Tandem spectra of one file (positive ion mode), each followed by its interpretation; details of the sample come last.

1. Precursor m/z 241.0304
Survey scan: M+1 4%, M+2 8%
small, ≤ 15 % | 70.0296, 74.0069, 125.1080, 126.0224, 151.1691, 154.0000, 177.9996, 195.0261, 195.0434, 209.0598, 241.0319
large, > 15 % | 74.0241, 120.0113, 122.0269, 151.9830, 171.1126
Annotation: Neutral formula C6H12N2O4S2 ([M+H]+); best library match Cystine, SMILES NC(CSSCC(N)C(=O)O)C(=O)O. Compound class: Carboxylic acids and derivatives. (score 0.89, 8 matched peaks). RT = 8.7 min Collision energy 35.
Peak formulas, by exact mass: m/z 74.0241 C2H4NO2+; m/z 120.0113 C3H6NO2S+; m/z 122.0269 C3H8NO2S+; m/z 151.9830 C3H6NO2S2+ (C3H7NO2 lost); m/z 154.0000 C3H8NO2S2+ (C3H5NO2 lost); m/z 177.9996 C5H8NO2S2+ (CH5NO2 lost); m/z 195.0261 C5H11N2O2S2+ (CH2O2 lost); m/z 241.0319 precursor

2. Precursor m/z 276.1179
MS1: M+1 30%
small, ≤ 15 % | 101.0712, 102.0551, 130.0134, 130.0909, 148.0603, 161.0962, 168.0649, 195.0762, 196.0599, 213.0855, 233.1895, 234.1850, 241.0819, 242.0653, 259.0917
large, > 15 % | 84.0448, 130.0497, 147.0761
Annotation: gamma-Glutamylglutamine, C10H17N3O6, [M+H]+, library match (level 2). SMILES NC(=O)CCC(NC(=O)CCC(N)C(=O)O)C(=O)O The isomer Glu-Gln (NC(=O)CCC(NC(=O)C(N)CCC(=O)O)C(=O)O) fits about as well. (Organic acids and derivatives / Carboxylic acids and derivatives). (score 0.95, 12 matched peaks). RT = 8.3 min Collision energy 35.
Peak formulas, by exact mass: m/z 84.0448 C4H6NO+; m/z 101.0712 C4H9N2O+; m/z 102.0551 C4H8NO2+; m/z 130.0497 C5H8NO3+; m/z 147.0761 C5H11N2O3+; m/z 148.0603 C5H10NO4+; m/z 168.0649 C8H10NO3+; m/z 195.0762 C9H11N2O3+ (CH7NO3 lost); m/z 196.0599 C9H10NO4+ (CH8N2O2 lost); m/z 213.0855 C9H13N2O4+ (CH5NO2 lost); m/z 241.0819 C10H13N2O5+ (H2O + NH3 lost); m/z 259.0917 C10H15N2O6+ (NH3 lost)

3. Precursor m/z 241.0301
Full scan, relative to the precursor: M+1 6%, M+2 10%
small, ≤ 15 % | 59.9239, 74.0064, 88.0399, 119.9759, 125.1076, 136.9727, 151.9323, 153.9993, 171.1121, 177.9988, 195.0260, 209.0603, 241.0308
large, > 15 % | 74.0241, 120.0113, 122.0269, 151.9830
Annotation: [M+H]+ of Cystine (C6H12N2O4S2); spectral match. NC(CSSCC(N)C(=O)O)C(=O)O. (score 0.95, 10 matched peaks). RT = 8.4 min Collision energy 35.
Peak formulas, by exact mass: m/z 74.0064 C2H4NS+; m/z 74.0241 C2H4NO2+; m/z 88.0399 C3H6NO2+; m/z 120.0113 C3H6NO2S+; m/z 122.0269 C3H8NO2S+; m/z 136.9727 C3H5O2S2+; m/z 151.9830 C3H6NO2S2+ (C3H7NO2 lost); m/z 153.9993 C3H8NO2S2+ (C3H5NO2 lost); m/z 177.9988 C5H8NO2S2+ (CH5NO2 lost); m/z 195.0260 C5H11N2O2S2+ (CH2O2 lost); m/z 241.0308 precursor

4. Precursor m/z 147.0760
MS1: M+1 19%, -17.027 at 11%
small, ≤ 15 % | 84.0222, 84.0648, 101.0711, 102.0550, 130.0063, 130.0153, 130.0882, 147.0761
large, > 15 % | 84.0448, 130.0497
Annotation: C5H10N2O3, seen as [M+H]+. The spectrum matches Glutamine, C(=N)(O)CCC(N)C(=O)O (MSI level 2). Compound class: Organic acids and derivatives > Carboxylic acids and derivatives. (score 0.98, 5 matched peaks). RT = 8.7 min Collision energy 35.
Peak formulas, by exact mass: m/z 84.0448 C4H6NO+ (CH5NO2 lost); m/z 101.0711 C4H9N2O+ (CH2O2 lost); m/z 102.0550 C4H8NO2+ (CH3NO lost); m/z 130.0497 C5H8NO3+ (NH3 lost); m/z 147.0761 precursor

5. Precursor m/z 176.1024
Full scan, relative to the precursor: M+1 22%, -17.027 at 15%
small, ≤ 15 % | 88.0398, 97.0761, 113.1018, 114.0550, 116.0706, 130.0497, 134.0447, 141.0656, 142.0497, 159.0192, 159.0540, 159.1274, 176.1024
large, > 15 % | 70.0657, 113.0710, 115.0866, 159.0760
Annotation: [M+H]+, C6H13N3O3, NC(=O)NCCCC(N)C(=O)O, Citrulline [level 2]. Belongs to Organic acids and derivatives / Carboxylic acids and derivatives. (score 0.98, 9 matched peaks). RT = 8.2 min Collision energy 35.
Peak formulas, by exact mass: m/z 70.0657 C4H8N+; m/z 97.0761 C5H9N2+ (CH5NO3 lost); m/z 113.0710 C5H9N2O+ (CH5NO2 lost); m/z 114.0550 C5H8NO2+ (CH6N2O lost); m/z 115.0866 C5H11N2O+ (CH3NO2 lost); m/z 116.0706 C5H10NO2+ (CH4N2O lost); m/z 141.0656 C6H9N2O2+ (H2O + NH3 lost); m/z 159.0760 C6H11N2O3+ (NH3 lost); m/z 176.1024 precursor

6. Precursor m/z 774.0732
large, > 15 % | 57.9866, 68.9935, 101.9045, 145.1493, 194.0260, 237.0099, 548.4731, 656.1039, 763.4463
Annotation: Unassigned. RT = 9.7 min Collision energy 35.

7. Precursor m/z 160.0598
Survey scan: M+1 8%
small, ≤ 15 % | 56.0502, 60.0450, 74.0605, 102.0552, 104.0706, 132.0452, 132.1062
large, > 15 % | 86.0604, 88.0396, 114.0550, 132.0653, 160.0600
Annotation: Ion formula C6H10NO4+; adduct and structure open. Class: Carboxylic acids and derivatives. RT = 9.5 min Collision energy 35.
Peak formulas, by exact mass: m/z 60.0450 C2H6NO+; m/z 74.0605 C3H8NO+ (C3H2O3 lost); m/z 86.0604 C4H8NO+ (C2H2O3 lost); m/z 88.0396 C3H6NO2+ (C3H4O2 lost); m/z 102.0552 C4H8NO2+ (C2H2O2 lost); m/z 104.0706 C4H10NO2+ (C2O2 lost); m/z 114.0550 C5H8NO2+ (CH2O2 lost); m/z 132.0653 C5H10NO3+ (CO lost); m/z 160.0600 precursor

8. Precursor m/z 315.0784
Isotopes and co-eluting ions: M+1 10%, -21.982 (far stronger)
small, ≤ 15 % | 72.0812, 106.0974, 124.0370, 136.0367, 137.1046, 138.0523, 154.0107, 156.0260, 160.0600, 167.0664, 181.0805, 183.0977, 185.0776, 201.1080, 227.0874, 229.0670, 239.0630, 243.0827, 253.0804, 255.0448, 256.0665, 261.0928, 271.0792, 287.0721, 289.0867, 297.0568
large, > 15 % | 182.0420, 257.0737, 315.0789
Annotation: Tentative: EDTA (C10H16N2O8, [M+Na]+), C(C(=O)O)N(CCN(CC(=O)O)CC(=O)O)CC(=O)O, or a close isomer. Belongs to Carboxylic acids and derivatives. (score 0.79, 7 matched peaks). RT = 9.6 min Collision energy 35.
Peak formulas, by exact mass: m/z 72.0812 C4H10N+; m/z 138.0523 C5H9NNaO2+; m/z 154.0107 C4H5NNaO4+; m/z 156.0260 C4H7NNaO4+; m/z 182.0420 C6H9NNaO4+; m/z 239.0630 C8H12N2NaO5+ (C2H4O3 lost); m/z 257.0737 C8H14N2NaO6+ (C2H2O2 lost); m/z 315.0789 precursor

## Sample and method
Source: Mus musculus
Mass spectrometer: Thermo Q Exactive Orbitrap
Preparation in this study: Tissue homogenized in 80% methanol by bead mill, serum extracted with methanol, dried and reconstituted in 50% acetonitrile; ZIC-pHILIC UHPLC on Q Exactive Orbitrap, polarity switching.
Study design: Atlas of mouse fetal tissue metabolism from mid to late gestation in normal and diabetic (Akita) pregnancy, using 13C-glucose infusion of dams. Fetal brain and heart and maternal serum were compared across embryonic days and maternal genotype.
Genotype: Akita diabetic dam
Health: diabetic pregnancy (hyperglycemic)
Material: maternal serum
Time: embryonic day 15
Treatment: 13C-glucose infusion of dam for 3 hours
Dataset: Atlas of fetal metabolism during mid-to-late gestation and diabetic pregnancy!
